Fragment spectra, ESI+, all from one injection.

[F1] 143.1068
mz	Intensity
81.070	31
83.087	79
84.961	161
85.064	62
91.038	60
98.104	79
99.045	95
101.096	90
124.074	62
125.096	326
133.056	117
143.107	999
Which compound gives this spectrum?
The ion is C8H15O2+. Retention time: 3.8 min.
Fragment ions: 81.070 C6H9+ (C2H6O2 lost); 85.064 C5H9O+ (C3H6O lost); 99.045 C5H7O2+ (C3H8 lost); 101.096 C6H13O+ (C2H2O lost); 125.096 C8H13O+ (H2O lost); 143.107 C8H15O2+ (precursor)
Candidates for C8H14O2 [M+H]+, with the chance of each: 0.20 4,6-dimethyloxepan-2-one, CC1COC(=O)CC(C)C1; 0.15 CCCC1CCCC(=O)O1; 0.08 6-Methylheptan-2,4-dione, CC(=O)CC(=O)CC(C)C; 0.57 something else

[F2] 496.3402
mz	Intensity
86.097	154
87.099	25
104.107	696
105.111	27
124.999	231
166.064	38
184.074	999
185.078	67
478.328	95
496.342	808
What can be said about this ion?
Level 3: LPC 16:0 | C24H50NO7P | [M+H]+. The spectrum gives chain length, not branching or attachment site. Retention time: 5.2 min.
Fragment ions: 86.097 C5H12N+; 104.107 C5H14NO+; 124.999 C2H6O4P+; 184.074 C5H15NO4P+; 496.342 C24H51NO7P+ (precursor)

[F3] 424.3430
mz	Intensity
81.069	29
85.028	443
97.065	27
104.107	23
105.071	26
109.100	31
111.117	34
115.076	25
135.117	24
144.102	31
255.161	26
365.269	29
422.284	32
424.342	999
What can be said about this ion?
Fragments are those of a acylcarnitine. Mass fits CAR 18:2, C25H45NO4, as [M+H]+. Retention time: 5.2 min.
Fragment ions: 81.069 C6H9+; 85.028 C4H5O2+; 97.065 C6H9O+; 104.107 C5H14NO+; 111.117 C8H15+; 115.076 C6H11O2+; 135.117 C10H15+; 144.102 C7H14NO2+; 365.269 C22H37O4+ (C3H9N lost); 424.342 C25H46NO4+ (precursor)

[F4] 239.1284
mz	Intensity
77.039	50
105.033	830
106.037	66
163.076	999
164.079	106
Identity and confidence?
Likely formula C13H18O4 ([M+H]+, ion C13H19O4+). Class: Benzene and substituted derivatives. Retention time: 3.6 min.
Fragment ions: 77.039 C6H5+ (C7H14O4 lost); 105.033 C7H5O+ (C6H14O3 lost); 163.076 C10H11O2+ (C3H8O2 lost)
Candidates for C13H18O4 [M+H]+, with the chance of each: 0.30 1-(2-hydroxypropoxy)propan-2-yl benzoate, CC(O)COCC(C)OC(=O)c1ccccc1; 0.12 3-(3-hydroxypropoxy)propyl benzoate, O=C(OCCCOCCCO)c1ccccc1; 0.06 2-(2-hydroxypropoxy)propyl benzoate, CC(O)COC(C)COC(=O)c1ccccc1; 0.06 1-(1-hydroxypropan-2-yloxy)propan-2-yl benzoate, CC(CO)OCC(C)OC(=O)c1ccccc1; 0.03 2-(1-hydroxypropan-2-yloxy)propyl benzoate, CC(CO)OC(C)COC(=O)c1ccccc1; 0.43 something else

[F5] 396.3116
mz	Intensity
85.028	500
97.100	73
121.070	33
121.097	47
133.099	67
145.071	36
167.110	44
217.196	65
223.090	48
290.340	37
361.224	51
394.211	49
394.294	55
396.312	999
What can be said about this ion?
The ion is C23H42NO4+. Class: Fatty Acyls. Retention time: 4.7 min.
Fragment ions: 85.028 C4H5O2+; 217.196 C16H25+ (C7H17NO4 lost); 396.312 C23H42NO4+ (precursor)

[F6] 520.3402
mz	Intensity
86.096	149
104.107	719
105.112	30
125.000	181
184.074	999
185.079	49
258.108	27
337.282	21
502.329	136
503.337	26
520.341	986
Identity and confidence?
[M+H]+ of LPC 18:2, C26H50NO7P (rule-based lipid annotation). Retention time: 5.0 min.
Fragment ions: 86.096 C5H12N+; 104.107 C5H14NO+; 125.000 C2H6O4P+; 184.074 C5H15NO4P+; 502.329 C26H49NO6P+ (H2O lost); 520.341 C26H51NO7P+ (precursor)

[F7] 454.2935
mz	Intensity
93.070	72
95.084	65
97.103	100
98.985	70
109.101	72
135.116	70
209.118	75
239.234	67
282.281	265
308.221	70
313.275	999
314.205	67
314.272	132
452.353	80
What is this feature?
LPE 16:0, C21H44NO7P, [M+H]+; lysophosphatidylethanolamine by its class-specific fragments. Retention time: 5.1 min.
Fragment ions: 93.070 C7H9+; 98.985 H4O4P+; 109.101 C8H13+; 209.118 C12H17O3+; 313.275 C19H37O3+ (C2H8NO4P lost)

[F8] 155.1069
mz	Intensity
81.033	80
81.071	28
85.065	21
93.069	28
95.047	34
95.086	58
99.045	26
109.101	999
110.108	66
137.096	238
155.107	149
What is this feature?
Likely formula C9H14O2 ([M+H]+, ion C9H15O2+). Retention time: 3.8 min.
Fragment ions: 81.033 C5H5O+ (C4H10O lost); 95.086 C7H11+ (C2H4O2 lost); 109.101 C8H13+ (CH2O2 lost); 137.096 C9H13O+ (H2O lost); 155.107 C9H15O2+ (precursor)
Candidates for C9H14O2 [M+H]+, with the chance of each: 0.43 2-nonen-4-olide, CCCCCC1C=CC(=O)O1; 0.05 2-butan-2-yl-2,3-dihydropyran-6-one, CCC(C)C1CC=CC(=O)O1; 0.03 2-butyl-3-methyl-2H-furan-5-one, CCCCC1OC(=O)C=C1C; 0.49 something else

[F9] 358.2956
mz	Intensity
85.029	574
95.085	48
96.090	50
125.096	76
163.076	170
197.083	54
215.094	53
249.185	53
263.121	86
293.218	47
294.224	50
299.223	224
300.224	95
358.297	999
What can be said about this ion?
The ion is C20H40NO4+. Class: Fatty Acyls. Retention time: 4.4 min.
Fragment ions: 85.029 C4H5O2+; 95.085 C7H11+; 125.096 C8H13O+; 163.076 C10H11O2+ (C10H29NO2 lost); 299.223 C17H31O4+ (C3H9N lost); 358.297 C20H40NO4+ (precursor)

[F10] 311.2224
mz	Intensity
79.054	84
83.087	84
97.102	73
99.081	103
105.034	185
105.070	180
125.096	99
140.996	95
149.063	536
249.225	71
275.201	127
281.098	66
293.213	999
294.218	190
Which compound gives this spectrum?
Likely formula C18H30O4 ([M+H]+, ion C18H31O4+). Retention time: 5.0 min.
Fragment ions: 79.054 C6H7+; 99.081 C6H11O+; 105.034 C7H5O+; 105.070 C8H9+; 125.096 C8H13O+ (C10H18O3 lost); 275.201 C18H27O2+ (2 H2O lost); 293.213 C18H29O3+ (H2O lost)

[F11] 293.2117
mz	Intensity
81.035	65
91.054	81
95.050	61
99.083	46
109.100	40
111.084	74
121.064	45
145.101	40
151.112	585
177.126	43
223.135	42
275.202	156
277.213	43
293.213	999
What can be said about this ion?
The ion is C18H29O3+. Retention time: 5.0 min.
Fragment ions: 81.035 C5H5O+; 91.054 C7H7+; 95.050 C6H7O+ (C12H22O2 lost); 121.064 C8H9O+ (C10H20O2 lost); 145.101 C11H13+ (C7H16O3 lost); 151.112 C10H15O+ (C8H14O2 lost); 275.202 C18H27O2+ (H2O lost); 293.213 C18H29O3+ (precursor)
Candidates for C18H28O3 [M+H]+, with the chance of each: 0.31 Mueggelone, CCC=CCC1OC1C=CC1CCCCCCCC(=O)O1; 0.11 12,13(S)-EOTrE, CCC=CCC1OC1=CC=CCCCCCCCC(=O)O; 0.58 something else

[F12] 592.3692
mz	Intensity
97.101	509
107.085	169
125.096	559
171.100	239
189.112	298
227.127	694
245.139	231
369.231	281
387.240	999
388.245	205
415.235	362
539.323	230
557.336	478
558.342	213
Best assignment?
Likely formula C29H50O11 ([M+NH4]+, ion C29H54NO11+). Retention time: 4.4 min.
Fragment ions: 97.101 C7H13+; 107.085 C8H11+; 125.096 C8H13O+; 189.112 C9H17O4+; 227.127 C12H19O4+; 245.139 C12H21O5+; 387.240 C20H35O7+; 539.323 C29H47O9+ (2 H2O + NH3 lost)

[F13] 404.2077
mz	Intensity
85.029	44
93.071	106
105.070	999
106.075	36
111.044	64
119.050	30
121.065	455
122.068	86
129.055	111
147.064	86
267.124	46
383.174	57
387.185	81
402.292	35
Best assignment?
Likely formula C22H26O6 ([M+NH4]+, ion C22H30NO6+). Retention time: 4.1 min.
Fragment ions: 85.029 C4H5O2+; 105.070 C8H9+; 111.044 C6H7O2+; 121.065 C8H9O+; 129.055 C6H9O3+; 147.064 C6H11O4+
Candidates for C22H26O6 [M+NH4]+, with the chance of each: 0.47 Cc1ccc(C2OC3COC(c4ccc(C)cc4)OC3C(C(O)CO)O2)cc1; 0.09 Cc1ccc(C2OCC(C(O)C(O)C3COC(c4ccc(C)cc4)O3)O2)cc1; 0.04 Cc1ccccc1C1OC2COC(c3ccccc3C)OC2C(C(O)CO)O1; 0.03 Cc1ccc(C2OCC(C3OC(c4ccc(C)cc4)OC3C(O)CO)O2)cc1; 0.37 something else

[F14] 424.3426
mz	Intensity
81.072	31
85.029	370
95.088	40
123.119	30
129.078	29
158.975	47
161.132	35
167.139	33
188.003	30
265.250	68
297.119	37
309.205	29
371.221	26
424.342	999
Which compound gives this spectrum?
The ion is C25H46NO4+. Class: Fatty Acyls. Retention time: 5.2 min.
Fragment ions: 85.029 C4H5O2+; 161.132 C12H17+; 424.342 C25H46NO4+ (precursor)

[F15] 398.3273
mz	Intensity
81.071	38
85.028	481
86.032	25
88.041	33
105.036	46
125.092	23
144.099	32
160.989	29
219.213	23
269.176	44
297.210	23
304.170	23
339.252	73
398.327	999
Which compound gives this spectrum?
The ion is C23H44NO4+. Class: Fatty Acyls. Retention time: 5.0 min.
Fragment ions: 85.028 C4H5O2+; 269.176 C15H25O4+ (C8H19N lost); 398.327 C23H44NO4+ (precursor)

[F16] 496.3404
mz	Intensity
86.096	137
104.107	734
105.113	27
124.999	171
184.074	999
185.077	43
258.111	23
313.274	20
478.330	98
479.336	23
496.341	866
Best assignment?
[M+H]+ of LPC 16:0, C24H50NO7P (rule-based lipid annotation). Retention time: 5.2 min.
Fragment ions: 86.096 C5H12N+; 104.107 C5H14NO+; 124.999 C2H6O4P+; 184.074 C5H15NO4P+; 478.330 C24H49NO6P+ (H2O lost); 496.341 C24H51NO7P+ (precursor)

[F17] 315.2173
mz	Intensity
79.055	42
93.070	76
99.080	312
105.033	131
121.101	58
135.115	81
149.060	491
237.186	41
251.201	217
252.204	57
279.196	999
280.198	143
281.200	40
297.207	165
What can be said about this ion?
Tentative composition C17H31O5+. Retention time: 4.2 min.
Fragment ions: 79.055 C6H7+; 93.070 C7H9+; 99.080 C6H11O+; 105.033 C7H5O+; 121.101 C9H13+ (C8H18O5 lost); 149.060 C9H9O2+ (C8H22O3 lost); 237.186 C15H25O2+ (C2H6O3 lost); 251.201 C16H27O2+ (CH2O2 + H2O lost); 279.196 C17H27O3+ (2 H2O lost); 297.207 C17H29O4+ (H2O lost)

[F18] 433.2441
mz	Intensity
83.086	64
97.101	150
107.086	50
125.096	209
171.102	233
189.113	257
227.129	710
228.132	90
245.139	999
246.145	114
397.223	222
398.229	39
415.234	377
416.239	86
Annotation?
Tentative composition C21H37O9+. Retention time: 3.6 min.
Fragment ions: 83.086 C6H11+; 97.101 C7H13+; 107.086 C8H11+; 125.096 C8H13O+; 171.102 C9H15O3+; 189.113 C9H17O4+; 227.129 C12H19O4+; 245.139 C12H21O5+ (C9H16O4 lost); 397.223 C21H33O7+ (2 H2O lost); 415.234 C21H35O8+ (H2O lost)

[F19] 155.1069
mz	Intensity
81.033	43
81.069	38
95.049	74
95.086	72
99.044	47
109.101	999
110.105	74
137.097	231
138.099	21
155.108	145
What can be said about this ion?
The ion is C9H15O2+. Retention time: 3.8 min.
Fragment ions: 81.033 C5H5O+ (C4H10O lost); 95.049 C6H7O+ (C3H8O lost); 95.086 C7H11+ (C2H4O2 lost); 99.044 C5H7O2+ (C4H8 lost); 109.101 C8H13+ (CH2O2 lost); 137.097 C9H13O+ (H2O lost); 155.108 C9H15O2+ (precursor)

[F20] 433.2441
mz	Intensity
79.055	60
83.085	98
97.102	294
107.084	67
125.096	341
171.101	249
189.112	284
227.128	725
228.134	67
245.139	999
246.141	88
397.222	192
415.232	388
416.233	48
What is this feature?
Tentative composition C21H37O9+. Retention time: 3.6 min.
Fragment ions: 79.055 C6H7+; 83.085 C6H11+; 97.102 C7H13+; 125.096 C8H13O+; 171.101 C9H15O3+; 189.112 C9H17O4+; 227.128 C12H19O4+; 245.139 C12H21O5+ (C9H16O4 lost); 397.222 C21H33O7+ (2 H2O lost); 415.232 C21H35O8+ (H2O lost)

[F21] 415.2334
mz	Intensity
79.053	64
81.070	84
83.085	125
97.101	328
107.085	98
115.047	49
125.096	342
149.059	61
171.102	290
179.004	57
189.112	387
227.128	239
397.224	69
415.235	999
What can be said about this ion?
Tentative composition C21H35O8+. Possibly an in-source product of F18. Retention time: 3.6 min.
Fragment ions: 79.053 C6H7+; 81.070 C6H9+; 83.085 C6H11+; 97.101 C7H13+; 107.085 C8H11+; 125.096 C8H13O+; 171.102 C9H15O3+; 189.112 C9H17O4+; 227.128 C12H19O4+ (C9H16O4 lost); 397.224 C21H33O7+ (H2O lost); 415.235 C21H35O8+ (precursor)

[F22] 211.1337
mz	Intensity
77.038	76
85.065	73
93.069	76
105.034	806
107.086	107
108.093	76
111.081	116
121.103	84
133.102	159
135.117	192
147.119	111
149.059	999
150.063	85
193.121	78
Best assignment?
Likely formula C12H18O3 ([M+H]+, ion C12H19O3+). Retention time: 3.7 min.
Fragment ions: 77.038 C6H5+ (C6H14O3 lost); 85.065 C5H9O+ (C7H10O2 lost); 105.034 C7H5O+ (C5H14O2 lost); 107.086 C8H11+ (C4H8O3 lost); 111.081 C7H11O+ (C5H8O2 lost); 133.102 C10H13+ (C2H6O3 lost); 135.117 C10H15+ (C2H4O3 lost); 149.059 C9H9O2+ (C3H10O lost)

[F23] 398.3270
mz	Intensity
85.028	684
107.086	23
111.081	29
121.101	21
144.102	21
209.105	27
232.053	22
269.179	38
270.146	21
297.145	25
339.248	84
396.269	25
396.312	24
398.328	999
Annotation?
The ion is C23H44NO4+. Class: Fatty Acyls. Retention time: 5.0 min.
Fragment ions: 85.028 C4H5O2+; 111.081 C7H11O+; 398.328 C23H44NO4+ (precursor)

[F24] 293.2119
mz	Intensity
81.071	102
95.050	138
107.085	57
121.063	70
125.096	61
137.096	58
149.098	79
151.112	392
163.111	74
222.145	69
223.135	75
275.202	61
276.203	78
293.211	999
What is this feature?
The ion is C18H29O3+. Retention time: 4.9 min.
Fragment ions: 95.050 C6H7O+ (C12H22O2 lost); 107.085 C8H11+ (C10H18O3 lost); 125.096 C8H13O+ (C10H16O2 lost); 137.096 C9H13O+ (C9H16O2 lost); 151.112 C10H15O+ (C8H14O2 lost); 163.111 C11H15O+ (C7H14O2 lost); 293.211 C18H29O3+ (precursor)

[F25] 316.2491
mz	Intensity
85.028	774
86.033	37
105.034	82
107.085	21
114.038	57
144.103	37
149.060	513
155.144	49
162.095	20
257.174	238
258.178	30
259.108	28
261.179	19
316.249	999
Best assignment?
Fragments are those of a acylcarnitine. Mass fits CAR 10:0, C17H33NO4, as [M+H]+. Retention time: 3.6 min.
Fragment ions: 85.028 C4H5O2+; 105.034 C7H5O+; 144.103 C7H14NO2+ (C10H20O2 lost); 149.060 C9H9O2+ (C8H25NO2 lost); 155.144 C10H19O+ (C7H15NO3 lost); 257.174 C14H25O4+ (C3H9N lost); 316.249 C17H34NO4+ (precursor)

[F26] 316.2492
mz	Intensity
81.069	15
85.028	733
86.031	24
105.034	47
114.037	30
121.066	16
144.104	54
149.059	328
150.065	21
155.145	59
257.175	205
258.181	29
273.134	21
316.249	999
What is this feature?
The ion is C17H34NO4+. Class: Fatty Acyls. Retention time: 3.7 min.
Fragment ions: 85.028 C4H5O2+; 105.034 C7H5O+; 149.059 C9H9O2+ (C8H25NO2 lost); 257.175 C14H25O4+ (C3H9N lost); 316.249 C17H34NO4+ (precursor)

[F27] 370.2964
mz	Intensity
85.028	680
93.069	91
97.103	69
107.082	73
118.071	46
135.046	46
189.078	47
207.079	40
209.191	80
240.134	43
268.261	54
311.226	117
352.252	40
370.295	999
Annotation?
The ion is C21H40NO4+. Retention time: 4.5 min.
Fragment ions: 85.028 C4H5O2+; 93.069 C7H9+; 209.191 C14H25O+ (C7H15NO3 lost); 370.295 C21H40NO4+ (precursor)

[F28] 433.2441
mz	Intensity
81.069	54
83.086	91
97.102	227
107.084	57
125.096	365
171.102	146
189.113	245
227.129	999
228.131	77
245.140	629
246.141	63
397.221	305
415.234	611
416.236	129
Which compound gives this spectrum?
Tentative composition C21H37O9+. Retention time: 3.7 min.
Fragment ions: 83.086 C6H11+; 97.102 C7H13+; 125.096 C8H13O+; 171.102 C9H15O3+; 189.113 C9H17O4+; 227.129 C12H19O4+; 397.221 C21H33O7+ (2 H2O lost); 415.234 C21H35O8+ (H2O lost)

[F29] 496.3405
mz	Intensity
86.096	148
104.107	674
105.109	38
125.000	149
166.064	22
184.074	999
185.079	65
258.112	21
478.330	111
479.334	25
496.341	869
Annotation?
Lipid: LPC 16:0 (C24H50NO7P, [M+H]+). Retention time: 5.2 min.
Fragment ions: 86.096 C5H12N+; 104.107 C5H14NO+; 125.000 C2H6O4P+; 184.074 C5H15NO4P+; 478.330 C24H49NO6P+ (H2O lost); 496.341 C24H51NO7P+ (precursor)

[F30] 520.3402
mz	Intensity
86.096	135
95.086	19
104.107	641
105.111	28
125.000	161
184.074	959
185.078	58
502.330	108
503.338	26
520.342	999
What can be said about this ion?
[M+H]+ of LPC 18:2, C26H50NO7P (rule-based lipid annotation). Retention time: 5.0 min.
Fragment ions: 86.096 C5H12N+; 104.107 C5H14NO+; 125.000 C2H6O4P+; 184.074 C5H15NO4P+; 502.330 C26H49NO6P+ (H2O lost); 520.342 C26H51NO7P+ (precursor)

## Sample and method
Organism or sample type: Homo sapiens
Acquired on: maXis
This injection: extract: 90% EtOH; treatment: antibiotic use within <1 week; material: stool; clinical group: vaginal birth
Title: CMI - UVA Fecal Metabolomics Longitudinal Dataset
